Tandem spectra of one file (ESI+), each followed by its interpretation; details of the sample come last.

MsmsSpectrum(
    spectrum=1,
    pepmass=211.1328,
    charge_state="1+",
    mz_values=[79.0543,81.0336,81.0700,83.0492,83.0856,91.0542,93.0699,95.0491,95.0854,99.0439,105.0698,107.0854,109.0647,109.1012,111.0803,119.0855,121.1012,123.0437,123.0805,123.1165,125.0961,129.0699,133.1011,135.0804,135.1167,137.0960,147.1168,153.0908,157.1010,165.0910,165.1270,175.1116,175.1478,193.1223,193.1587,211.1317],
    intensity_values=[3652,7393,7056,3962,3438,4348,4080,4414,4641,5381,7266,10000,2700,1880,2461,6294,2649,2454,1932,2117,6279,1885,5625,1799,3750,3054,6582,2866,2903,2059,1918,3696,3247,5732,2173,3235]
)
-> Likely formula C12H18O3 ([M+H]+, ion C12H19O3+). Estimated probability 0.75. RT 3.8 min.

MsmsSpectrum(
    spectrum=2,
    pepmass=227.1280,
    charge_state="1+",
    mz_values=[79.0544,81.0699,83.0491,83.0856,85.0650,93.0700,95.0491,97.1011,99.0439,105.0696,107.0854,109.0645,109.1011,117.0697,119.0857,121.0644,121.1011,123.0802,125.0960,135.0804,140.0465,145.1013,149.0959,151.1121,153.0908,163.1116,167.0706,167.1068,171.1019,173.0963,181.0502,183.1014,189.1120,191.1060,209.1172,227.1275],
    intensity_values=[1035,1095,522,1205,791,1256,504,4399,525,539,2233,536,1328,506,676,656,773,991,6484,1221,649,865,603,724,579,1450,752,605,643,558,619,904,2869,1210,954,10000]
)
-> Fragment formulas: 189.1120 C9H17O4+, 97.1011 C7H13+. The ion is C12H19O4+. Estimated probability 1.00. RT 3.9 min.

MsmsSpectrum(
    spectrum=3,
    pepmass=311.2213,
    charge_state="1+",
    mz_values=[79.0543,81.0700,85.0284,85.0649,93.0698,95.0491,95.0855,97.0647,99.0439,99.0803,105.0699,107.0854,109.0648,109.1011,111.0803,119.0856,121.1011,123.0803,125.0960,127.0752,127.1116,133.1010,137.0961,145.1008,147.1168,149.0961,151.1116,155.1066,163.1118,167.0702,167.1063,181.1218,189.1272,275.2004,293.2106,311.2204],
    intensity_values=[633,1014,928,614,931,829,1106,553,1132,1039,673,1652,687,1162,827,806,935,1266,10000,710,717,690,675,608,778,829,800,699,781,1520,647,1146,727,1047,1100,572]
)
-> Fragments: 181.1218 C11H17O2+, 167.0702 C9H11O3+, 109.1011 C8H13+, 107.0854 C8H11+. The ion is C18H31O4+. Estimated probability 1.00. RT 3.9 min.

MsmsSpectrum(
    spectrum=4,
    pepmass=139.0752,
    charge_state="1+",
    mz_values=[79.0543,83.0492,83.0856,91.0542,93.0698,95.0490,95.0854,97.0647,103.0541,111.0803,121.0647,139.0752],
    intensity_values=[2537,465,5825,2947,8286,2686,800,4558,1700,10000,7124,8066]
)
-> The ion is C8H11O2+. Estimated probability 1.00. RT 3.9 min.

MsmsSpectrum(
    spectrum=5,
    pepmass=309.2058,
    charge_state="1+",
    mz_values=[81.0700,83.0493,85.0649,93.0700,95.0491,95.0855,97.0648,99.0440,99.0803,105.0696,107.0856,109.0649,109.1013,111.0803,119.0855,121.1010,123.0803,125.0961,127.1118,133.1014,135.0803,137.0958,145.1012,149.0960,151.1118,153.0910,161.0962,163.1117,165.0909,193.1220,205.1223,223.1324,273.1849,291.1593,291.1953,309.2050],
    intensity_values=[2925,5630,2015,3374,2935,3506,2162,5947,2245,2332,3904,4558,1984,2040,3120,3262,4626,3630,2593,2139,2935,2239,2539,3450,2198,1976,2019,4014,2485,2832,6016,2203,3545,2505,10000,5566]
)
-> The ion is C18H29O4+. Estimated probability 0.99. RT 3.9 min.

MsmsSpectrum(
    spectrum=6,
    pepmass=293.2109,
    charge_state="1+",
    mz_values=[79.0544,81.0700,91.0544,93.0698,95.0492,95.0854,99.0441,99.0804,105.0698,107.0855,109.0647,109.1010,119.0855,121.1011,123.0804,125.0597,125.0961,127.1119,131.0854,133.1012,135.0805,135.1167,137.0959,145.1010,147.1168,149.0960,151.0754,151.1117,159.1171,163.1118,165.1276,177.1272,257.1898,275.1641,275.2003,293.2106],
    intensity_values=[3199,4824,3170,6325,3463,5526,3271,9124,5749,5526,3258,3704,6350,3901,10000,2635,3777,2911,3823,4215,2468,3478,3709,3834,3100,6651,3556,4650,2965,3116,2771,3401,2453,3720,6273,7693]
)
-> Assigned ions: 149.0960 C10H13O+, 99.0804 C6H11O+. The ion is C18H29O3+. Estimated probability 1.00. RT 3.9 min.

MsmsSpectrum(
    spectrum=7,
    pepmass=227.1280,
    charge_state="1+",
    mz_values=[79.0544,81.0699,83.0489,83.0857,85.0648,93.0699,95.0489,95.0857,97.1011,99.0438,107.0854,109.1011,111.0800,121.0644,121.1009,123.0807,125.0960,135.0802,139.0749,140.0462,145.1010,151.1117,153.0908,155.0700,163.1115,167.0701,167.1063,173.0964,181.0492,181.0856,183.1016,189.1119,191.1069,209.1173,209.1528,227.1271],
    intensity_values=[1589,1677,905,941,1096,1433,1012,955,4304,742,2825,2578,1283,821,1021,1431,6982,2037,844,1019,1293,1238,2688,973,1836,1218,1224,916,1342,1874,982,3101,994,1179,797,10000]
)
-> The ion is C12H19O4+. Estimated probability 1.00. RT 3.9 min.

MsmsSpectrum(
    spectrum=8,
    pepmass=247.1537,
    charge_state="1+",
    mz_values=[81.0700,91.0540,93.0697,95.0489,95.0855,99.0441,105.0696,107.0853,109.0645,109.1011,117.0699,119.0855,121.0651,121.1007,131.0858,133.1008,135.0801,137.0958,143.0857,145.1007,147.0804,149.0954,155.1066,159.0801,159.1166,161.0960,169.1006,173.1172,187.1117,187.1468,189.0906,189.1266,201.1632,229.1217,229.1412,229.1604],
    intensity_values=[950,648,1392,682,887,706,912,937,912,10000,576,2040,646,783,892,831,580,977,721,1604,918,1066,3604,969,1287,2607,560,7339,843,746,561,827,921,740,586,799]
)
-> Fragments: 173.1172 C9H17O3+, 161.0960 C11H13O+, 155.1066 C9H15O2+, 145.1007 C11H13+, 119.0855 C9H11+, 109.1011 C8H13+. Likely formula C12H22O5 ([M+H]+, ion C12H23O5+). Estimated probability 0.94. RT 4.0 min.

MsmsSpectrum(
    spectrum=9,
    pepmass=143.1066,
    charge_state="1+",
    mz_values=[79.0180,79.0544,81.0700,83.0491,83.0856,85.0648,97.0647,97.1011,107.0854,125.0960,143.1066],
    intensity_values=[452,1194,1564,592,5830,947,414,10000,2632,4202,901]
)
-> Main product ions: 107.0854 C8H11+, 97.1011 C7H13+, 85.0648 C5H9O+, 83.0856 C6H11+, 81.0700 C6H9+, 79.0544 C6H7+. The ion is C8H15O2+. Estimated probability 1.00. RT 4.0 min.

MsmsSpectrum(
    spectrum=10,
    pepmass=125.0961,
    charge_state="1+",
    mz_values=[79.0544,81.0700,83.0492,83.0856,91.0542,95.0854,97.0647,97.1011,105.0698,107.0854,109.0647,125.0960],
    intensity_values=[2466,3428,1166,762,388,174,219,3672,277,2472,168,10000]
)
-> The ion is C8H13O+. Likely class: Organooxygen compounds. Estimated probability 1.00. RT 4.0 min.

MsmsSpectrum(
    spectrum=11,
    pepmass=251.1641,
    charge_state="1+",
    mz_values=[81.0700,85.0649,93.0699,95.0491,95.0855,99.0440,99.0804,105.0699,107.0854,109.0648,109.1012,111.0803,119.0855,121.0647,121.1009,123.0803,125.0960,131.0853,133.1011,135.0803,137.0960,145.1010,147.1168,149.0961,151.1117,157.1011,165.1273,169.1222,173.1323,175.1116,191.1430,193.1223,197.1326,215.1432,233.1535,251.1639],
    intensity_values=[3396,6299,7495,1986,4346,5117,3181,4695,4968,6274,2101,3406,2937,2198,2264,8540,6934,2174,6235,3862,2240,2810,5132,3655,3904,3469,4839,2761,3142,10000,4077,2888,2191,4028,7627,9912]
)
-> Likely formula C15H22O3 ([M+H]+, ion C15H23O3+). Estimated probability 0.79. RT 4.0 min.

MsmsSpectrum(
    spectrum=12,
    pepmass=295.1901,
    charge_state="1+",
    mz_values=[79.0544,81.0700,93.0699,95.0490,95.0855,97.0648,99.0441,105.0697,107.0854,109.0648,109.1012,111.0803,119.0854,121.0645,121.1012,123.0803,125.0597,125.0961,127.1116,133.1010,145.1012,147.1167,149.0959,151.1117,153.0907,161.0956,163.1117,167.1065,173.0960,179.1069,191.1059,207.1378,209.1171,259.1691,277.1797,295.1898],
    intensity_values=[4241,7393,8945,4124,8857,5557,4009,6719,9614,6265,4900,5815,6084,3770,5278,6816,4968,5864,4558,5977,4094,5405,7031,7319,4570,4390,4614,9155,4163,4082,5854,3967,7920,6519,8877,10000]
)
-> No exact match. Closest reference: Dihydroartemisinin, CC1CCC2C(C)C(O)OC3OC4(C)CCC1C32OO4 ([M+H-H2O]+ 267.1591), shifted by +28.0313 (+C2H4). Ion formula C17H27O4+. Treat the relationship as a lead only. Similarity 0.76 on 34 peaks. RT 4.0 min.

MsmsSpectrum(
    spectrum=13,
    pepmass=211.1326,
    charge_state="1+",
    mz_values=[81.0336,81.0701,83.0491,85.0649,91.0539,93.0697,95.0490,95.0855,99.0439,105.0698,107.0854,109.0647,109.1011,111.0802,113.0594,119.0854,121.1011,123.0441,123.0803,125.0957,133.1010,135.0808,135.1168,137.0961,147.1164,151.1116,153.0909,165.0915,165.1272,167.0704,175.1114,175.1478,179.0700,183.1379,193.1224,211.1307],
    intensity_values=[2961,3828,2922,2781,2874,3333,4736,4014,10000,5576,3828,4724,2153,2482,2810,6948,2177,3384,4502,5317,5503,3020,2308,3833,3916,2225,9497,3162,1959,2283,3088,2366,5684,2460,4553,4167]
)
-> The ion is C12H19O3+. Estimated probability 1.00. RT 4.0 min.

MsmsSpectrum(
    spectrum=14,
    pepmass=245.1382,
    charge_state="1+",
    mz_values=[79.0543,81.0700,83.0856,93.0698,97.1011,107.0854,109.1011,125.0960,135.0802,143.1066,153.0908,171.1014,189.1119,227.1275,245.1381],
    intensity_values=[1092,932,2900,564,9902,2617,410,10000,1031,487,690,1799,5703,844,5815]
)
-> Fragment formulas: 189.1119 C9H17O4+, 107.0854 C8H11+, 97.1011 C7H13+, 83.0856 C6H11+. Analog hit: Diethyl 2-methyl-3-oxosuccinate | CCOC(=O)C(=O)C(C)C(=O)OCC | [M+H]+ | delta +42.0470 | +C3H6. That gives C12H20O5 ([M+H]+). Treat the relationship as a lead only. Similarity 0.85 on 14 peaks. RT 4.0 min.

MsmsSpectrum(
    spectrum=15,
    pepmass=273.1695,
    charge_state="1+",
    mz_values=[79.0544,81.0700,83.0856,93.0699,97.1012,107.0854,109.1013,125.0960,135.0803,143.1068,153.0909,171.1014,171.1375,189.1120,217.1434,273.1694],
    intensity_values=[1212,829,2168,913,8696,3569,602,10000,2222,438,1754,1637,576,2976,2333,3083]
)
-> Likely formula C14H24O5 ([M+H]+, ion C14H25O5+). Estimated probability 0.84. RT 4.0 min.

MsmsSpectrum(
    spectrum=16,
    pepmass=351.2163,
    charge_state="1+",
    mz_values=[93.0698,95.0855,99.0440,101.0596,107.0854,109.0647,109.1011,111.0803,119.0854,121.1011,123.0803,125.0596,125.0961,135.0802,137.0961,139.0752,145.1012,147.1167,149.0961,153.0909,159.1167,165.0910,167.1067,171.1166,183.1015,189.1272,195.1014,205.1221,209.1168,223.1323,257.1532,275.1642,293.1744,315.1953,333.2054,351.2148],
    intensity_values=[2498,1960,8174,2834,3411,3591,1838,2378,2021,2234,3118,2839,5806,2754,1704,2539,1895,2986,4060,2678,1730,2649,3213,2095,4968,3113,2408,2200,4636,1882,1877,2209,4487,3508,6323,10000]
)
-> Assigned ions: 333.2054 C20H29O4+, 183.1015 C10H15O3+, 99.0440 C5H7O2+. The ion is C20H31O5+. Estimated probability 1.00. RT 4.0 min.

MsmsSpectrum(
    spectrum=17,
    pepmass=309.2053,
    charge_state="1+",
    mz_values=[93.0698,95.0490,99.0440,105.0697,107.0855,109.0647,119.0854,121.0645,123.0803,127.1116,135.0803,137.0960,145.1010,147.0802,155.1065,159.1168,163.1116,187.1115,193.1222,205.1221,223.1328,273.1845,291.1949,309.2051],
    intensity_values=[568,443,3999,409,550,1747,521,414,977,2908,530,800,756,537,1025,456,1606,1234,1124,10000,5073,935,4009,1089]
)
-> The ion is C18H29O4+. Estimated probability 0.99. RT 4.0 min.

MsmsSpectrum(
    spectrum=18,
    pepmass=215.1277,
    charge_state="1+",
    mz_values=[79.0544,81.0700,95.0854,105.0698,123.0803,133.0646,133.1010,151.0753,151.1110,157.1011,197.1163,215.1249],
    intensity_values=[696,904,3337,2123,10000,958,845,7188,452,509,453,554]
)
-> Peaks explained: 151.0753 C9H11O2+, 95.0854 C7H11+. The ion is C11H19O4+. Estimated probability 1.00. RT 4.1 min.

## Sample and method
Source given for the study: Homo sapiens
Mass spectrometer: Q Exactive
Setting: house
Extract: ethanol
Material: surface swab
Dataset: Homechem LCMS data
MassIVE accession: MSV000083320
